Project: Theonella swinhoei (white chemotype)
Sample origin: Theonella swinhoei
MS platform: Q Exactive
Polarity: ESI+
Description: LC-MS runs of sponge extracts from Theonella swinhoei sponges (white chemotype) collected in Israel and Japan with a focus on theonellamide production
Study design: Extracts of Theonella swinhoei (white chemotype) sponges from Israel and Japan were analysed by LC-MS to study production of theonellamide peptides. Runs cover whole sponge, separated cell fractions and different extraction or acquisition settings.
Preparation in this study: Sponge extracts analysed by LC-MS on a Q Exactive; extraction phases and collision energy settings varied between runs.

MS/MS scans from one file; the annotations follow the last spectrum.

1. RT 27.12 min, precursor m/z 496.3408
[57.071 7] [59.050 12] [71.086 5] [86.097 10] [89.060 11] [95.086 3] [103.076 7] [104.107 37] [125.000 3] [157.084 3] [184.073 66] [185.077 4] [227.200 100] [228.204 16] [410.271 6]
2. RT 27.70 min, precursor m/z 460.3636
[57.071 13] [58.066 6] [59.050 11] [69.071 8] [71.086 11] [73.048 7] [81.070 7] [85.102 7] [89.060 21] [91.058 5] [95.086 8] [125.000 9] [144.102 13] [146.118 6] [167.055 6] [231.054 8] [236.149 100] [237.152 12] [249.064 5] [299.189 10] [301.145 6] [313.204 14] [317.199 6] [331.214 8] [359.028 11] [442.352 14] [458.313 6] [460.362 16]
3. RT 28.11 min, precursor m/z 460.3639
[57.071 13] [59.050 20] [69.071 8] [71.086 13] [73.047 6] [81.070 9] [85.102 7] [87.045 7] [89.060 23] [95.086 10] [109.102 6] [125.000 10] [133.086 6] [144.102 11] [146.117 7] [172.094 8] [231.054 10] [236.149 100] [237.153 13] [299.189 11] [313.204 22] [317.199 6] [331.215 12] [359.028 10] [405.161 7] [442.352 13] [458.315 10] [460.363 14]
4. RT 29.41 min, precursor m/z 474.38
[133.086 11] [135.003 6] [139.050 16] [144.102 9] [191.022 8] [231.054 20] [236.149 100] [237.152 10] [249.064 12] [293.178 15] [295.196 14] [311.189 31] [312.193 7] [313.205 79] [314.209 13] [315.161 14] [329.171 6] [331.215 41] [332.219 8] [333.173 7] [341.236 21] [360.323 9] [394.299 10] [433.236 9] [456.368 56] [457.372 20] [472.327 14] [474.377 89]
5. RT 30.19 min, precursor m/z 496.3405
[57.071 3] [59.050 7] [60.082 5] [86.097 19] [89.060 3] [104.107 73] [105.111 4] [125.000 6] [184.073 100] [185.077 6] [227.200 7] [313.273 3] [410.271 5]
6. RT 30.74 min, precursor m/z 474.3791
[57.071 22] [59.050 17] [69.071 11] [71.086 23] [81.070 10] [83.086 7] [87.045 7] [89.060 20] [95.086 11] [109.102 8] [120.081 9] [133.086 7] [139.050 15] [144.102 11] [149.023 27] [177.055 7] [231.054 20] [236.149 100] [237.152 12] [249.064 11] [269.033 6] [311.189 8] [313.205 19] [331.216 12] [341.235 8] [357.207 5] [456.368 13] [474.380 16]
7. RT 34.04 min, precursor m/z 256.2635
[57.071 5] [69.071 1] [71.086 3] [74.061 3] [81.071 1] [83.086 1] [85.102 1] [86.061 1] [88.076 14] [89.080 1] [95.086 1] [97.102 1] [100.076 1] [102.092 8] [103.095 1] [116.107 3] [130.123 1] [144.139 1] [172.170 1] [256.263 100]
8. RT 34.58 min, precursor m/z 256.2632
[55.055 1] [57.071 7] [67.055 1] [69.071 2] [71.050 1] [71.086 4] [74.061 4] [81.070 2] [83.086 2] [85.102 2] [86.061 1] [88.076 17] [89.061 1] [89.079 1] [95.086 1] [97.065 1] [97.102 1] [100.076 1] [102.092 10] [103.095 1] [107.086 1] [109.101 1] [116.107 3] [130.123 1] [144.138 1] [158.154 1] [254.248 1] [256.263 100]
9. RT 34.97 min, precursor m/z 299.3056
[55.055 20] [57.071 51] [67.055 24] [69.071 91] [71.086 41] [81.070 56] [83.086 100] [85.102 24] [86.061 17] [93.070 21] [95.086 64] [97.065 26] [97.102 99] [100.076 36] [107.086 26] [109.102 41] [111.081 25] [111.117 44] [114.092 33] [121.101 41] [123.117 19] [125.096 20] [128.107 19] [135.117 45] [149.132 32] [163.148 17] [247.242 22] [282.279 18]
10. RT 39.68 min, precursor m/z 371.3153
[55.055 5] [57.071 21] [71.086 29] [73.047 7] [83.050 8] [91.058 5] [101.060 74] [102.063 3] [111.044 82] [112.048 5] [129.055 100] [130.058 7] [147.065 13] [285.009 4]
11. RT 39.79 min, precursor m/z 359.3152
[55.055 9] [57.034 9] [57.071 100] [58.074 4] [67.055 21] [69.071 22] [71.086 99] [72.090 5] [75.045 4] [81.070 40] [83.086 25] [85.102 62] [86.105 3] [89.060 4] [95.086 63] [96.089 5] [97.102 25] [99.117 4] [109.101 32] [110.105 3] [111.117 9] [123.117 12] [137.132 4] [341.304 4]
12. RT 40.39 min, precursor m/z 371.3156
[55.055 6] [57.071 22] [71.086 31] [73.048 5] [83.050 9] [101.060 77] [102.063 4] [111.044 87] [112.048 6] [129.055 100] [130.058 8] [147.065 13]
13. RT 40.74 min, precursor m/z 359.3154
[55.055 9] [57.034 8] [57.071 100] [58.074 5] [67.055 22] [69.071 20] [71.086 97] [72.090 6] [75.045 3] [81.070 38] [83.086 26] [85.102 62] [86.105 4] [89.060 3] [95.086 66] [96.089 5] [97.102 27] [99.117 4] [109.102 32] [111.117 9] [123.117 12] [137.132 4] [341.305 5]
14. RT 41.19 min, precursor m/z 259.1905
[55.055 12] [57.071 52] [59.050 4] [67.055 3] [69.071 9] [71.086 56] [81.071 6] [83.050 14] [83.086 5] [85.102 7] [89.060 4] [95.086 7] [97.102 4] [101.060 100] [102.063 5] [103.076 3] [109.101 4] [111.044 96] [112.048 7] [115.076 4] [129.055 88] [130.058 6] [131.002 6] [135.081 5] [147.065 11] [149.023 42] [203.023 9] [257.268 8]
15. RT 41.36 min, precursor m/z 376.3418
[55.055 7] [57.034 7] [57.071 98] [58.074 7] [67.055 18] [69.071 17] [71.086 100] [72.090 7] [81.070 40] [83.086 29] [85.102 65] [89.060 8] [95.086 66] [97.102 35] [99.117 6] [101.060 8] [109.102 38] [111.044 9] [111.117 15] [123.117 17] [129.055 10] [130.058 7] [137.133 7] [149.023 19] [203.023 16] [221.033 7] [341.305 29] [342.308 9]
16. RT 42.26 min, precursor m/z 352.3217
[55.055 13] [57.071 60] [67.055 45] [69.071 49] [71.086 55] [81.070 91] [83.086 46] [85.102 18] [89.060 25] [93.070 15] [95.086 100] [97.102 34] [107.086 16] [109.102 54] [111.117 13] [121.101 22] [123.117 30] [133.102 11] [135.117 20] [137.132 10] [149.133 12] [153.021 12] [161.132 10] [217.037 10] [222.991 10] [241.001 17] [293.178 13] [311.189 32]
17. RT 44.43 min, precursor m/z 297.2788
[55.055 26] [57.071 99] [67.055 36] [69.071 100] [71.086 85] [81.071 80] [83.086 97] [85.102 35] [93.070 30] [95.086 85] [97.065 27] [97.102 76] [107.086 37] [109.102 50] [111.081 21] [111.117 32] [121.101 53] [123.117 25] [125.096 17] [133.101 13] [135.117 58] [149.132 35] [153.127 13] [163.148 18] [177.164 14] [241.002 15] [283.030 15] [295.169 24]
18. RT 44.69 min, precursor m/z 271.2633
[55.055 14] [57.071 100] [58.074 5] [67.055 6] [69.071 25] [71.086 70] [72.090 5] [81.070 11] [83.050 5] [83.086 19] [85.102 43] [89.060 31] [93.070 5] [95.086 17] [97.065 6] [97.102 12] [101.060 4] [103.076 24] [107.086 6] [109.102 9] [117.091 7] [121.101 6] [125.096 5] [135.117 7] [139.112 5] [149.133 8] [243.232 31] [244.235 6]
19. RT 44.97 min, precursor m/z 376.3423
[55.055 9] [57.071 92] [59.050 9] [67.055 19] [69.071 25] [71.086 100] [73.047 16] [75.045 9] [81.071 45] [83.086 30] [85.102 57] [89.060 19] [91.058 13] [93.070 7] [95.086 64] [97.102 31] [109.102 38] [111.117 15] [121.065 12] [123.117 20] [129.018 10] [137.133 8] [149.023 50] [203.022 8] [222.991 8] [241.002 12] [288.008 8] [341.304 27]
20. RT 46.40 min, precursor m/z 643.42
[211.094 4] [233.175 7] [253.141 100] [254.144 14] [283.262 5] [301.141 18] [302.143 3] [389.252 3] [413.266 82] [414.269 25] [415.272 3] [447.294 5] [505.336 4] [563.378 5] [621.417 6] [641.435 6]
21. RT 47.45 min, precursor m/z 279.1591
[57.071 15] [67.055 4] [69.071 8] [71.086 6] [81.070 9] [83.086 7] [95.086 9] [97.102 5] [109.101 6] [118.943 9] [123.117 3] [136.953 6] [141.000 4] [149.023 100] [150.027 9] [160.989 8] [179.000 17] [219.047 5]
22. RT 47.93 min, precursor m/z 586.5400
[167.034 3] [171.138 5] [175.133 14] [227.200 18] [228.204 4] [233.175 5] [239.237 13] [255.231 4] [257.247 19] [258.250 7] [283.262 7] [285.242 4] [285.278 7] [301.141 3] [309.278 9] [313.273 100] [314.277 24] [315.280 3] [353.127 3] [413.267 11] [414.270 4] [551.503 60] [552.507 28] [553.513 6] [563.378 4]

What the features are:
1 (496.3408): Fragments are those of a lysophosphatidylcholine. Mass fits LPC 16:0, C24H50NO7P, as [M+H]+. Branching and the place of the chain on the backbone are not determined.
Peaks:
57.071 = C4H9+
59.050 = C3H7O+
71.086 = C5H11+
86.097 = C5H12N+
103.076 = C5H11O2+
104.107 = C5H14NO+
184.073 = C5H15NO4P+
227.200 = C14H27O2+
2 (460.3636): lyso-DGTS or lyso-DGTA betaine lipid; LDGTS 15:0; C25H49NO6; [M+H]+.
Peaks:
57.071 = C4H9+
58.066 = C3H8N+
59.050 = C3H7O+
69.071 = C5H9+
71.086 = C5H11+
81.070 = C6H9+
85.102 = C6H13+
95.086 = C7H11+
144.102 = C7H14NO2+
146.118 = C7H16NO2+
167.055 = C5H11O6+
460.362 = precursor
3 (460.3639): Fragments are those of a lyso-DGTS or lyso-DGTA betaine lipid. Mass fits LDGTS 15:0, C25H49NO6, as [M+H]+.
Peaks:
57.071 = C4H9+
59.050 = C3H7O+
69.071 = C5H9+
71.086 = C5H11+
81.070 = C6H9+
85.102 = C6H13+
87.045 = C4H7O2+
95.086 = C7H11+
109.102 = C8H13+
144.102 = C7H14NO2+
146.117 = C7H16NO2+
460.363 = precursor
4 (474.3800): lyso-DGTS or lyso-DGTA betaine lipid; LDGTS 16:0; C26H51NO6; [M+H]+.
Peaks:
144.102 = C7H14NO2+
474.377 = precursor
5 (496.3405): Level 3: LPC 16:0 | C24H50NO7P | [M+H]+.
Peaks:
59.050 = C3H7O+
60.082 = C3H10N+
86.097 = C5H12N+
104.107 = C5H14NO+
125.000 = C2H6O4P+
184.073 = C5H15NO4P+
6 (474.3791): [M+H]+ of LDGTS 16:0, C26H51NO6 (rule-based lipid annotation).
Peaks:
57.071 = C4H9+
59.050 = C3H7O+
69.071 = C5H9+
71.086 = C5H11+
81.070 = C6H9+
83.086 = C6H11+
87.045 = C4H7O2+
95.086 = C7H11+
109.102 = C8H13+
120.081 = C8H10N+
144.102 = C7H14NO2+
149.023 = C8H5O3+
177.055 = C10H9O3+
474.380 = precursor
7 (256.2635): Level 2: Palmitamide | C16H33NO | [M+H]+ | CCCCCCCCCCCCCCCC(N)=O Chain, branch and double-bond positions are not determined. Class: Lipids and lipid-like molecules / Fatty Acyls.
Peaks:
57.071 = C4H9+
69.071 = C5H9+
71.086 = C5H11+
74.061 = C3H8NO+
81.071 = C6H9+
83.086 = C6H11+
85.102 = C6H13+
86.061 = C4H8NO+
88.076 = C4H10NO+
97.102 = C7H13+
100.076 = C5H10NO+
102.092 = C5H12NO+
116.107 = C6H14NO+
130.123 = C7H16NO+
144.139 = C8H18NO+
172.170 = C10H22NO+ (C6H12 lost)
256.263 = precursor
8 (256.2632): Level 2: Palmitamide | C16H33NO | [M+H]+ | CCCCCCCCCCCCCCCC(N)=O Branching and double-bond position are not determined by this spectrum.
Peaks:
55.055 = C4H7+
57.071 = C4H9+
69.071 = C5H9+
71.050 = C4H7O+
71.086 = C5H11+
74.061 = C3H8NO+
81.070 = C6H9+
83.086 = C6H11+
85.102 = C6H13+
86.061 = C4H8NO+
88.076 = C4H10NO+
95.086 = C7H11+
97.102 = C7H13+
100.076 = C5H10NO+
102.092 = C5H12NO+
109.101 = C8H13+
116.107 = C6H14NO+
130.123 = C7H16NO+
144.138 = C8H18NO+
158.154 = C9H20NO+ (C7H14 lost)
256.263 = precursor
9 (299.3056): Not annotated.
10 (371.3153): Neutral formula C22H42O4 ([M+H]+); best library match Di(2-ethylhexyl) adipate, SMILES CCCCC(CC)COC(=O)CCCCC(=O)OCC(CC)CCCC. Belongs to Lipids and lipid-like molecules > Fatty Acyls.
Peaks:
55.055 = C4H7+
57.071 = C4H9+ (*CCCC)
71.086 = C5H11+
83.050 = C5H7O+
101.060 = C5H9O2+
111.044 = C6H7O2+
129.055 = C6H9O3+
147.065 = C6H11O4+
11 (359.3152): Lipid MG 18:0 (C21H42O4, [M+H]+), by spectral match. The spectrum gives chain length, not branching or attachment site.
Peaks:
55.055 = C4H7+
57.034 = C3H5O+
57.071 = C4H9+
67.055 = C5H7+
69.071 = C5H9+
71.086 = C5H11+
75.045 = C3H7O2+
81.070 = C6H9+
83.086 = C6H11+
85.102 = C6H13+
95.086 = C7H11+
97.102 = C7H13+
99.117 = C7H15+
109.101 = C8H13+
111.117 = C8H15+
123.117 = C9H15+
137.132 = C10H17+
12 (371.3156): [M+H]+, C22H42O4, CCCCC(CC)COC(=O)CCCCC(=O)OCC(CC)CCCC, Di(2-ethylhexyl) adipate [level 2]. Compound class: Fatty Acyls.
Peaks:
55.055 = C4H7+
57.071 = C4H9+ (*CCCC)
71.086 = C5H11+
83.050 = C5H7O+
101.060 = C5H9O2+
111.044 = C6H7O2+
129.055 = C6H9O3+
147.065 = C6H11O4+
13 (359.3154): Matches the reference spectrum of MG 18:0: C21H42O4, ion [M+H]+. (monoacylglycerol).
Peaks:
55.055 = C4H7+
57.034 = C3H5O+
57.071 = C4H9+
67.055 = C5H7+
69.071 = C5H9+
71.086 = C5H11+
75.045 = C3H7O2+
81.070 = C6H9+
83.086 = C6H11+
85.102 = C6H13+
95.086 = C7H11+
97.102 = C7H13+
99.117 = C7H15+
109.102 = C8H13+
111.117 = C8H15+
123.117 = C9H15+
137.132 = C10H17+
341.305 = C21H41O3+ (H2O lost)
14 (259.1905): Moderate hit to dibutyladipate, C(CCC(=O)OCCCC)CC(=O)OCCCC; C14H26O4 as [M+H]+. The formula is firmer than the structure. Compound class: Lipids and lipid-like molecules / Fatty Acyls.
Peaks:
55.055 = C4H7+
57.071 = C4H9+
69.071 = C5H9+
83.050 = C5H7O+
101.060 = C5H9O2+
111.044 = C6H7O2+
129.055 = C6H9O3+
147.065 = C6H11O4+
15 (376.3418): [M+NH4]+ of C21H42O4. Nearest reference: MG 18:0; the fit is partial. Compound class: monoacylglycerol.
Peaks:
71.086 = C5H11+
81.070 = C6H9+
83.086 = C6H11+
85.102 = C6H13+
95.086 = C7H11+
97.102 = C7H13+
99.117 = C7H15+
101.060 = C5H9O2+
109.102 = C8H13+
111.117 = C8H15+
123.117 = C9H15+
137.133 = C10H17+
16 (352.3217): No confident match or formula.
17 (297.2788): Tentative: FA 18:1 methyl ester (C19H36O2, [M+H]+). Compound class: fatty acid ester.
Peaks:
57.071 = C4H9+
67.055 = C5H7+
69.071 = C5H9+
71.086 = C5H11+
81.071 = C6H9+
83.086 = C6H11+
85.102 = C6H13+
93.070 = C7H9+
95.086 = C7H11+
97.065 = C6H9O+
97.102 = C7H13+
107.086 = C8H11+
109.102 = C8H13+
111.081 = C7H11O+
121.101 = C9H13+
123.117 = C9H15+
125.096 = C8H13O+
133.101 = C10H13+
135.117 = C10H15+
149.132 = C11H17+
18 (271.2633): C17H35O2+ fits the precursor and fragments; [M+H]+ of C17H34O2. Structure not assigned.
Peaks:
55.055 = C4H7+
57.071 = C4H9+
67.055 = C5H7+
69.071 = C5H9+
71.086 = C5H11+
81.070 = C6H9+
83.050 = C5H7O+
83.086 = C6H11+
85.102 = C6H13+
93.070 = C7H9+
95.086 = C7H11+
97.065 = C6H9O+
97.102 = C7H13+
101.060 = C5H9O2+
103.076 = C5H11O2+
107.086 = C8H11+
109.102 = C8H13+
117.091 = C6H13O2+
121.101 = C9H13+
125.096 = C8H13O+
135.117 = C10H15+
139.112 = C9H15O+
149.133 = C11H17+
19 (376.3423): C21H42O4, [M+NH4]+: MG 18:0 or an isomer (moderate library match). Class: monoacylglycerol.
Peaks:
71.086 = C5H11+
75.045 = C3H7O2+
81.071 = C6H9+
83.086 = C6H11+
85.102 = C6H13+
93.070 = C7H9+
95.086 = C7H11+
97.102 = C7H13+
109.102 = C8H13+
111.117 = C8H15+
123.117 = C9H15+
137.133 = C10H17+
20 (643.4200): No confident match or formula.
21 (279.1591): Level 3: C16H22O4 | [M+H]+ | Dibutyl phthalate or isomer | c1cccc(C(=O)OCCCC)c1C(=O)OCCCC.
Peaks:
67.055 = C5H7+
69.071 = C5H9+
81.070 = C6H9+
95.086 = C7H11+
109.101 = C8H13+
123.117 = C9H15+
149.023 = C8H5O3+
22 (586.5400): Fragments are those of a diacylglycerol. Mass fits DG 16:0_16:0, C35H68O5, as [M+NH4]+.
Peaks:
171.138 = C10H19O2+
175.133 = C9H19O3+
